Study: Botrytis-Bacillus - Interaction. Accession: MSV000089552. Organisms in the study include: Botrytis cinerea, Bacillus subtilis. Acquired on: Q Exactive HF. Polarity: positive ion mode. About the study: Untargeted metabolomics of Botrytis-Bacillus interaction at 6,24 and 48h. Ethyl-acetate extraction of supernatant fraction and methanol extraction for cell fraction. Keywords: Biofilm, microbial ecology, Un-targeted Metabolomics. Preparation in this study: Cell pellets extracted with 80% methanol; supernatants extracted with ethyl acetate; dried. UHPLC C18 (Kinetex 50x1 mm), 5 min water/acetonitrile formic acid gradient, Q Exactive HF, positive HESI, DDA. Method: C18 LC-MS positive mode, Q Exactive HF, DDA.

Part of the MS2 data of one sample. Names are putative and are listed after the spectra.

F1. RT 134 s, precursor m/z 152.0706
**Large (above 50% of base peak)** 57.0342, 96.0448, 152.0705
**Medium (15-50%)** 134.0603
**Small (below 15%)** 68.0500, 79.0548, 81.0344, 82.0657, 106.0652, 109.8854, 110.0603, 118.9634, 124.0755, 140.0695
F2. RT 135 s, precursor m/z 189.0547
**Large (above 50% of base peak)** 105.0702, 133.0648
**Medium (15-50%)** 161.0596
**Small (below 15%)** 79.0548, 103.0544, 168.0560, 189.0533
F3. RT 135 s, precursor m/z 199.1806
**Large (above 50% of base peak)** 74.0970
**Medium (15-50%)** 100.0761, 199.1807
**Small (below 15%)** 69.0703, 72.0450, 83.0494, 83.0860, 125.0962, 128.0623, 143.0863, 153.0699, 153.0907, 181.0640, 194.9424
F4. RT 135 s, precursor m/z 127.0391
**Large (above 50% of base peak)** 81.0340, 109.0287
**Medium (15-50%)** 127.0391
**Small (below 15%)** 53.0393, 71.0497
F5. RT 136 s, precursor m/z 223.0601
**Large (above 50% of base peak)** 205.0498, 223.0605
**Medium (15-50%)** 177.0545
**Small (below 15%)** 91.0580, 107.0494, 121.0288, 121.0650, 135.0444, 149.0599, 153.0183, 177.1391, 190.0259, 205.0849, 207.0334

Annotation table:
F1 (152.0706): Composition C8H10NO2+; not identified further.
Assigned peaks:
- m/z 152.0705 C8H10NO2+ (precursor)
- m/z 134.0603 C8H8NO+ loss of H2O
- m/z 124.0755 C7H10NO+ loss of CO
- m/z 110.0603 C6H8NO+ loss of C2H2O
- m/z 106.0652 C7H8N+ loss of CH2O2
- m/z 96.0448 C5H6NO+ loss of C3H4O
- m/z 82.0657 C5H8N+ loss of C3H2O2
- m/z 81.0344 C5H5O+ loss of C3H5NO
- m/z 79.0548 C6H7+ loss of C2H3NO2
- m/z 68.0500 C4H6N+ loss of C4H4O2
- m/z 57.0342 C3H5O+ loss of C5H5NO
F2 (189.0547): Composition C11H9O3+; not identified further.
Assigned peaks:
- m/z 189.0533 C11H9O3+ (precursor)
- m/z 161.0596 C10H9O2+ loss of CO
- m/z 133.0648 C9H9O+ loss of C2O2
- m/z 105.0702 C8H9+ loss of C3O3
F3 (199.1806): Likely formula C11H22N2O ([M+H]+, ion C11H23N2O+). Class: Organic carbonic acids and derivatives.
Ranked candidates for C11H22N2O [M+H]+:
- 3-cyclohexyl-1,1-diethylurea, CCN(CC)C(=O)NC1CCCCC1 0.20
- none of these 0.80
Assigned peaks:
- m/z 199.1807 C11H23N2O+ (precursor)
- m/z 100.0761 C5H10NO+ loss of C6H13N
- m/z 83.0860 C6H11+
- m/z 74.0970 C4H12N+
- m/z 72.0450 C3H6NO+
F4 (127.0391): Composition C6H7O3+; not identified further.
Assigned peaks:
- m/z 127.0391 C6H7O3+ (precursor)
- m/z 109.0287 C6H5O2+ loss of H2O
- m/z 81.0340 C5H5O+ loss of CH2O2
- m/z 53.0393 C4H5+ loss of C2H2O3
F5 (223.0601): Likely formula C11H10O5 ([M+H]+, ion C11H11O5+).
Assigned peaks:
- m/z 223.0605 C11H11O5+ (precursor)
- m/z 205.0498 C11H9O4+ loss of H2O
- m/z 177.0545 C10H9O3+ loss of CH2O2
- m/z 153.0183 C7H5O4+ loss of C4H6O
- m/z 149.0599 C9H9O2+ loss of C2H2O3
- m/z 135.0444 C8H7O2+ loss of C3H4O3
- m/z 121.0650 C8H9O+
- m/z 121.0288 C7H5O2+
- m/z 107.0494 C7H7O+
